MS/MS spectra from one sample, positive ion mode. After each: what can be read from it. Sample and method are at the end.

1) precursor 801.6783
184.072:47[C5H15NO4P+] 184.110:1 185.076:1 219.175:1 327.288:1 329.212:3 339.283:1 347.219:1 383.329:11[C27H43O+] 465.390:8 467.407:5 491.410:11 493.425:10 515.411:9 519.440:5 520.527:1 521.452:3 521.513:2 532.402:1 532.435:3 547.471:4 549.484:14 575.504:4 577.517:5 579.531:59 603.539:1 617.179:2 694.538:9 694.604:2 747.645:1 764.582:37 764.676:57 783.667:1 783.732:2 799.098:1 801.680:100[precursor]
Result: Level 3: SM 41:1;O2 | C46H93N2O6P | [M+H]+. It comes off at 9.7 min.

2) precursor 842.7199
261.219:1[C18H29O+] 311.256:1 517.423:1[C33H57O4+] 519.437:2[C33H59O4+] 521.453:1[C33H61O4+] 543.437:3[C35H59O4+] 545.454:15[C35H61O4+] 547.470:14[C35H63O4+] 571.470:13[C37H63O4+] 573.484:5[C37H65O4+] 575.499:1[C37H67O4+] 597.484:6[C39H65O4+] 599.500:6[C39H67O4+] 601.515:2[C39H69O4+] 799.679:1[C51H91O6+] 807.681:1[C53H91O5+] 816.703:17[C51H94NO6+] 825.693:9[C53H93O6+] 840.015:1 842.719:100[precursor]
Result: The ion is C53H96NO6+. (p = 1.00). It comes off at 9.8 min.

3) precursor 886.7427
184.072:2 261.220:1 337.273:1 569.451:2 571.469:31[C37H63O4+] 573.483:29[C37H65O4+] 575.500:62[C37H67O4+] 577.517:23[C37H69O4+] 587.465:1 589.483:1 597.484:27[C39H65O4+] 599.501:8[C39H67O4+] 601.515:2 603.542:1 613.477:3 782.573:1 833.695:3 851.710:20[C55H95O6+] 868.735:94[C55H98NO6+] 869.719:15[C55H97O7+] 883.584:1 883.739:44 886.745:100[precursor]
Result: The ion is C55H100NO7+. (p = 0.99). It comes off at 9.8 min.

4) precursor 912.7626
88.112:1 339.287:1 575.500:1 577.515:2 595.469:1 597.484:10[C39H65O4+] 599.500:10[C39H67O4+] 601.516:71[C39H69O4+] 603.531:18[C39H71O4+] 613.480:4[C39H65O5+] 615.495:2 625.519:2 877.723:7[C57H97O6+] 894.750:26[C57H100NO6+] 895.732:16[C57H99O7+] 909.758:46 912.762:100[precursor]
Result: The ion is C57H102NO7+. (p = 0.99). It comes off at 9.9 min.

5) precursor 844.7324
263.235:1 519.437:3[C33H59O4+] 521.453:6[C33H61O4+] 545.454:4[C35H61O4+] 547.470:29[C35H63O4+] 549.484:2[C35H65O4+] 571.467:1 573.485:29[C37H65O4+] 575.499:3[C37H67O4+] 577.506:1 599.500:4[C39H67O4+] 601.514:4[C39H69O4+] 603.527:1 801.691:1 809.698:1 818.718:13[C51H96NO6+] 827.706:5[C53H95O6+] 833.576:1 833.652:1 833.725:3 844.733:100[precursor]
Result: The ion is C53H98NO6+. (p = 0.99). It comes off at 9.9 min.

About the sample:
Organism or sample type: Homo sapiens
Material: plasma
Dataset: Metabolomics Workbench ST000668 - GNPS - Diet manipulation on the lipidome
